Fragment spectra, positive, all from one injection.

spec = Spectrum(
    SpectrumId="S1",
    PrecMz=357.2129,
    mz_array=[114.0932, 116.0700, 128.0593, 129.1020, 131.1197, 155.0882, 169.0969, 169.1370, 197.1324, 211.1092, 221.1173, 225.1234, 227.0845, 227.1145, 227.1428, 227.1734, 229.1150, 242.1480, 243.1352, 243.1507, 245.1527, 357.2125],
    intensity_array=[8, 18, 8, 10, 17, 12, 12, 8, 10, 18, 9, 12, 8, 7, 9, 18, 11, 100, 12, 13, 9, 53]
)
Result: Not annotated. It comes off at 1.3 min.

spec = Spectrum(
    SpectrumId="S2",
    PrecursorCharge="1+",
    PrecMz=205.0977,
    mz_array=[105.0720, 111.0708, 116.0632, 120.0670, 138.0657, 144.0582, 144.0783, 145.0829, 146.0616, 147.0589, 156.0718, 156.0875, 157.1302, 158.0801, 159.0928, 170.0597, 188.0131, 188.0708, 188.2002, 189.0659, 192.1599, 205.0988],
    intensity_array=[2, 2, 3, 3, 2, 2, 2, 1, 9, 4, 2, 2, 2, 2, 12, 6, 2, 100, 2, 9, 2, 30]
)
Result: C11H12N2O2, [M+H]+: Tryptophan or an isomer (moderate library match). NC(Cc1c[nH]c2ccccc12)C(=O)O The spectrum does not separate it from O=C(O)CNCc1c[nH]c2ccccc12. It comes off at 1.5 min.
Fragment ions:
- 146.0616 C9H8NO+ (C2H5NO lost)
- 159.0928 C10H11N2+ (CH2O2 lost)
- 170.0597 C11H8NO+ (H2O + NH3 lost)
- 188.0708 C11H10NO2+ (NH3 lost)
- 205.0988 C11H13N2O2+ precursor

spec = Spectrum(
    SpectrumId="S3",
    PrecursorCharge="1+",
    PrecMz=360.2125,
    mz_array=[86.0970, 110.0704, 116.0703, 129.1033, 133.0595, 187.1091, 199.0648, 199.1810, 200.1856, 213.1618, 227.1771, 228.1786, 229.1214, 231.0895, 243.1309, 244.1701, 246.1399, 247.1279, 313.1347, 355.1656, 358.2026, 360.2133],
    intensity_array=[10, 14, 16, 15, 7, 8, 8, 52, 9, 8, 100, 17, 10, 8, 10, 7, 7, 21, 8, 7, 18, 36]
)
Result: C16H30N3O6+; most likely C16H29N3O6 as [M+H]+. No structure assigned. Confidence 0.94. It comes off at 1.5 min.
Fragment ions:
- 86.0970 C5H12N+
- 110.0704 C5H8N3+
- 116.0703 C5H10NO2+
- 129.1033 C6H13N2O+
- 133.0595 C4H9N2O3+
- 187.1091 C8H15N2O3+ (C8H15NO3 lost)
- 199.1810 C11H23N2O+ (C5H7NO5 lost)
- 213.1618 C11H21N2O2+ (C5H9NO4 lost)
- 227.1771 C12H23N2O2+ (C4H7NO4 lost)
- 229.1214 C15H17O2+ (CH13N3O4 lost)
- 243.1309 C11H19N2O4+ (C5H11NO2 lost)
- 247.1279 C10H19N2O5+ (C6H11NO lost)
- 360.2133 C16H30N3O6+ precursor
Ranked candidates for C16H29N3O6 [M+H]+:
- Leu-Leu-Asp, CC(C)CC(N)C(=O)NC(CC(C)C)C(=O)NC(CC(=O)O)C(=O)O, p=0.11
- Ile-Ile-Asp, CCC(C)C(N)C(=O)NC(C(=O)NC(CC(=O)O)C(=O)O)C(C)CC, p=0.10
- Leu-Ile-Asp, CCC(C)C(NC(=O)C(N)CC(C)C)C(=O)NC(CC(=O)O)C(=O)O, p=0.10
- Ile-Leu-Asp, CCC(C)C(N)C(=O)NC(CC(C)C)C(=O)NC(CC(=O)O)C(=O)O, p=0.10
- not listed, p=0.59

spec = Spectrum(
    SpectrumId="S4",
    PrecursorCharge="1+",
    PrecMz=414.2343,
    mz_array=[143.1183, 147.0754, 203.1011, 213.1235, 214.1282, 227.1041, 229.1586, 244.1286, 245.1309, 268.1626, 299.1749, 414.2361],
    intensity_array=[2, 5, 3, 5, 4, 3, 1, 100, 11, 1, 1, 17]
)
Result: C18H32N5O6+; most likely C18H31N5O6 as [M+H]+. No structure assigned. Confidence 0.99. It comes off at 1.6 min.
Fragment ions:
- 147.0754 C5H11N2O3+
- 213.1235 C10H17N2O3+
- 244.1286 C10H18N3O4+ (C8H14N2O2 lost)
- 414.2361 C18H32N5O6+ precursor
Ranked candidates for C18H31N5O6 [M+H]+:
- CC(N)C(=O)NC(C(=O)N1CCCC1C(=O)NC(CCC(N)=O)C(=O)O)C(C)C (in silico), p=0.06
- CCC(C)C(NC(=O)CN)C(=O)N1CCCC1C(=O)NC(CCC(N)=O)C(=O)O (in silico), p=0.06
- CC(C)CC(NC(=O)CN)C(=O)N1CCCC1C(=O)NC(CCC(N)=O)C(=O)O (in silico), p=0.04
- not listed, p=0.84

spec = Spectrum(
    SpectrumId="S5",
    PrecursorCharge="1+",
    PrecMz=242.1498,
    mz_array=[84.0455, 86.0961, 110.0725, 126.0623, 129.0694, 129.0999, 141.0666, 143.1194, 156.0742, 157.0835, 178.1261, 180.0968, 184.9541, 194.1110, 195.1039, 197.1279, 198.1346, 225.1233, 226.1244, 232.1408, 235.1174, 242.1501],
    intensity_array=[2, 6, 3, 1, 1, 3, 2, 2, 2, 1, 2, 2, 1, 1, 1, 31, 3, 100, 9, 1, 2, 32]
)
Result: The ion is C11H20N3O3+. Confidence 0.99. It comes off at 1.8 min.
Fragment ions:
- 86.0961 C5H12N+ (C6H8N2O3 lost)
- 197.1279 C10H17N2O2+ (CH3NO lost)
- 225.1233 C11H17N2O3+ (NH3 lost)
- 242.1501 C11H20N3O3+ precursor

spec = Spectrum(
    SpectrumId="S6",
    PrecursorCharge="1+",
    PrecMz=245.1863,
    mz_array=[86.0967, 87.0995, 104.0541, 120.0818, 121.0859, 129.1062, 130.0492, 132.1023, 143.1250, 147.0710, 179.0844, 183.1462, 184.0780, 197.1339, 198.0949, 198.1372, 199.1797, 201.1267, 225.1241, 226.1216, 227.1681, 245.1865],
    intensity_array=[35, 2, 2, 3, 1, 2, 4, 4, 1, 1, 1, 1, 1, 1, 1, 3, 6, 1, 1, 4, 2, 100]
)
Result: C12H25N2O3+; most likely C12H24N2O3 as [M+H]+. No structure assigned. Likely class: Carboxylic acids and derivatives. Confidence 0.90. It comes off at 2.1 min.
Fragment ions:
- 86.0967 C5H12N+ (C7H13NO3 lost)
- 120.0818 C8H10N+ (C4H15NO3 lost)
- 130.0492 C5H8NO3+ (C7H17N lost)
- 132.1023 C6H14NO2+ (C6H11NO lost)
- 199.1797 C11H23N2O+ (CH2O2 lost)
- 245.1865 C12H25N2O3+ precursor
Ranked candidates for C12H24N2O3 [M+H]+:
- Leucylleucine, CC(C)CC(N)C(=O)NC(CC(C)C)C(=O)O, p=0.19
- H-Leu-Ile-OH, CCC(C)C(NC(=O)C(N)CC(C)C)C(=O)O, p=0.11
- H-Ile-Leu-OH, CCC(C)C(N)C(=O)NC(CC(C)C)C(=O)O, p=0.05
- 2-(2-aminohexanoylamino)-4-methylpentanoic acid, CCCCC(N)C(=O)NC(CC(C)C)C(=O)O, p=0.04
- not listed, p=0.61

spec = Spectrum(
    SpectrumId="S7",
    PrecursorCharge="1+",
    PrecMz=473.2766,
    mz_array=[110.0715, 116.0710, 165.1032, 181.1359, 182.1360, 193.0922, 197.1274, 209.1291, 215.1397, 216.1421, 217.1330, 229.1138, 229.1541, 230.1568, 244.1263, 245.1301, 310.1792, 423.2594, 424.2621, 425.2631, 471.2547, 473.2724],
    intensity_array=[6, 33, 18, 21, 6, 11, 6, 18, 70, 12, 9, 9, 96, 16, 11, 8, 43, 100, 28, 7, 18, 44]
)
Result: C25H37N4O5+; most likely C25H36N4O5 as [M+H]+. No structure assigned. Confidence 0.96. It comes off at 3.3 min.
Fragment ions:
- 110.0715 C5H8N3+
- 116.0710 C5H10NO2+
- 165.1032 C9H13N2O+
- 193.0922 C5H13N4O4+
- 197.1274 C10H17N2O2+
- 209.1291 C11H17N2O2+
- 215.1397 C10H19N2O3+
- 217.1330 C13H17N2O+
- 229.1541 C11H21N2O3+
- 244.1263 C10H18N3O4+
- 423.2594 C21H35N4O5+ (C4H2 lost)
- 473.2724 C25H37N4O5+ precursor
Ranked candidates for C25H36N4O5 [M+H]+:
- CCC(C)C(NC(=O)C1CCCN1C(=O)C(Cc1ccccc1)NC(=O)C1CCCN1)C(=O)O (in silico), p=0.06
- CC(C)CC(NC(=O)C1CCCN1C(=O)C(Cc1ccccc1)NC(=O)C1CCCN1)C(=O)O (in silico), p=0.03
- CCC(C)C(NC(=O)C1CCCN1C(=O)C1CCCN1C(=O)C(N)Cc1ccccc1)C(=O)O (in silico), p=0.03
- not listed, p=0.88

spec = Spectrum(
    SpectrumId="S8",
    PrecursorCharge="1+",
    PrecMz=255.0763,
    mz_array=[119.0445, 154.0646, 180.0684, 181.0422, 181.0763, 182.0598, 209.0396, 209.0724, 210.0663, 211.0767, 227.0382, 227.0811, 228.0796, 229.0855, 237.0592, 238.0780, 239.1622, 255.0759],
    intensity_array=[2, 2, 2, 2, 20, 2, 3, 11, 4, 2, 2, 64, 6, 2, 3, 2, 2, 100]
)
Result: C14H11N2O3+; most likely C14H10N2O3 as [M+H]+. No structure assigned. Confidence 0.96. It comes off at 4.1 min.
Fragment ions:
- 181.0763 C12H9N2+ (C2H2O3 lost)
- 209.0724 C13H9N2O+ (CH2O2 lost)
- 227.0811 C13H11N2O2+ (CO lost)
- 255.0759 C14H11N2O3+ precursor
Ranked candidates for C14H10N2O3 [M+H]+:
- 9H-Pyrido(3,4-b)indole-3-carboxylic acid, 1-acetyl-, CC(=O)c1nc(C(=O)O)cc2c1[nH]c1ccccc12, p=0.15
- O=C(O)c1cc2c([nH]c3ccccc32)c(C=CO)n1 (in silico), p=0.10
- not listed, p=0.75

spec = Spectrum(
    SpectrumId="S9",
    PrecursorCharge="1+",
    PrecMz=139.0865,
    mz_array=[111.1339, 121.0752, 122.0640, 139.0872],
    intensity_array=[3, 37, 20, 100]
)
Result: C7H11N2O+; most likely C7H10N2O as [M+H]+. No structure assigned. Confidence 0.90. It comes off at 4.2 min.
Fragment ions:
- 121.0752 C7H9N2+ (H2O lost)
- 139.0872 C7H11N2O+ precursor
Ranked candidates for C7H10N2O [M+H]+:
- 2-[[(E)-3-aminobut-2-enylidene]amino]prop-2-enal, C=C(C=O)N=CC=C(C)N, p=0.26
- 2,3,4,5-tetrahydro-1H-indazol-5-ol, OC1C=CC2=C(CNN2)C1, p=0.06
- not listed, p=0.68

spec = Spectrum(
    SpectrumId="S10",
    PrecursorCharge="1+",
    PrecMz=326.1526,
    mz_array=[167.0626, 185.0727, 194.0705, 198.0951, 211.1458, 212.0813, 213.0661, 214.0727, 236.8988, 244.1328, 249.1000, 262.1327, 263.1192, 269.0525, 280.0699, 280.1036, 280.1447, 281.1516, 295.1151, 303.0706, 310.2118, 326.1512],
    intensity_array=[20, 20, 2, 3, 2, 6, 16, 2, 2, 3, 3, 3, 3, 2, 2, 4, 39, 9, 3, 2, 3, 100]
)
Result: C18H20N3O3+; most likely C18H19N3O3 as [M+H]+. No structure assigned. Confidence 0.93. It comes off at 5.3 min.
Fragment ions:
- 185.0727 C11H9N2O+ (C7H11NO2 lost)
- 194.0705 C12H8N3+ (C6H12O3 lost)
- 211.1458 C16H19+ (C2HN3O3 lost)
- 212.0813 C12H10N3O+ (C6H10O2 lost)
- 213.0661 C12H9N2O2+ (C6H11NO lost)
- 244.1328 C15H18NO2+ (C3H2N2O lost)
- 249.1000 C16H13N2O+ (C2H7NO2 lost)
- 262.1327 C17H16N3+ (CH2O2 + H2O lost)
- 263.1192 C17H15N2O+ (CH5NO2 lost)
- 280.1447 C17H18N3O+ (CH2O2 lost)
- 326.1512 C18H20N3O3+ precursor
Ranked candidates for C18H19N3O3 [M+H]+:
- CCC(C)C(NC(=O)c1cc2c(cn1)[nH]c1ccccc12)C(=O)O, p=0.05
- CC(C)CC(NC(=O)c1nccc2c1[nH]c1ccccc12)C(=O)O (in silico), p=0.04
- CC(C)CC(NC(=O)c1cc2c(cn1)[nH]c1ccccc12)C(=O)O, p=0.03
- not listed, p=0.88

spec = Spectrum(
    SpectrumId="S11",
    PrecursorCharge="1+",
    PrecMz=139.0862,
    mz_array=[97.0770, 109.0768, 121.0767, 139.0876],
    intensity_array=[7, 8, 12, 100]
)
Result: C7H11N2O+; most likely C7H10N2O as [M+H]+. No structure assigned. Confidence 0.94. It comes off at 5.4 min.
Fragment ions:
- 97.0770 C5H9N2+ (C2H2O lost)
- 109.0768 C6H9N2+ (CH2O lost)
- 121.0767 C7H9N2+ (H2O lost)
- 139.0876 C7H11N2O+ precursor
Ranked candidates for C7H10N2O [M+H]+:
- 3-(2-methyl-1H-imidazol-5-yl)prop-2-en-1-ol, Cc1ncc(C=CCO)[nH]1, p=0.14
- 1-(6-methyl-1,2-dihydropyrazin-5-yl)ethanone, CC(=O)C1=C(C)NCC=N1, p=0.06
- (5,6-dimethylpyrimidin-4-yl)methanol, Cc1ncnc(CO)c1C, p=0.05
- not listed, p=0.75

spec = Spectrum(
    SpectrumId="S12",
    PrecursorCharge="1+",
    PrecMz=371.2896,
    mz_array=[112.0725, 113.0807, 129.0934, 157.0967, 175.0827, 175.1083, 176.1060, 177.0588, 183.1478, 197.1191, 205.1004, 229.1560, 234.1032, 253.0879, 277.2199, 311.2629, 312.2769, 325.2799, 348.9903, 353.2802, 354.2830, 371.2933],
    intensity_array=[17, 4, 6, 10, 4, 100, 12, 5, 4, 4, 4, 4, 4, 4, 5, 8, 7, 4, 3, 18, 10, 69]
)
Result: C20H39N2O4+; most likely C20H38N2O4 as [M+H]+. No structure assigned. Likely class: Carboxylic acids and derivatives. Confidence 0.93. It comes off at 5.4 min.
Fragment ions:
- 157.0967 C7H13N2O2+
- 175.1083 C7H15N2O3+ (C13H24O lost)
- 176.1060 C11H14NO+ (C9H25NO3 lost)
- 353.2802 C20H37N2O3+ (H2O lost)
- 371.2933 C20H39N2O4+ precursor
Ranked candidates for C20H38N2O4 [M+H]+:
- CCCCCCCCCCCCC(=O)NC(CCCNC(C)=O)C(=O)O (in silico), p=0.15
- CCCCCCCCCCCCC(=O)NCCCC(NC(C)=O)C(=O)O (in silico), p=0.07
- not listed, p=0.78

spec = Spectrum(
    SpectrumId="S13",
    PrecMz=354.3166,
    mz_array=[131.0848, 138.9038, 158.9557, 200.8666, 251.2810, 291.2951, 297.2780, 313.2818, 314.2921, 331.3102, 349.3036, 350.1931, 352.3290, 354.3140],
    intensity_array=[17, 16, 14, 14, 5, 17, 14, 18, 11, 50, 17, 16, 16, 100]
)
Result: No annotation. It comes off at 8.0 min.

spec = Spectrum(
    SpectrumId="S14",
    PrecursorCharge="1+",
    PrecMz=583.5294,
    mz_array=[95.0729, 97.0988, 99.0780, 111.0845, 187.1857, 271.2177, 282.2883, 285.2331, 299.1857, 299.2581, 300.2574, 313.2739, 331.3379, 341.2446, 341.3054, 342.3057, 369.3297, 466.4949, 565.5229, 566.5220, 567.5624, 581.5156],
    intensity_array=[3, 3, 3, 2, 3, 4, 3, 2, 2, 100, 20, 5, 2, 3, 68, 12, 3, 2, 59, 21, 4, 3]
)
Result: Ion formula probably C36H71O5+. It comes off at 9.6 min.
Fragment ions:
- 299.2581 C18H35O3+
- 313.2739 C19H37O3+
- 341.3054 C21H41O3+
- 565.5229 C36H69O4+ (H2O lost)

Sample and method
Source: Staphylococcus epidermidis
MS platform: maXis
Sample: setting: healthy human skin isolate; material: bacterial culture supernatant extract; extract: methanol; medium: Tryptic Soy Broth
Title: Staphylococcus healthy skin isolates
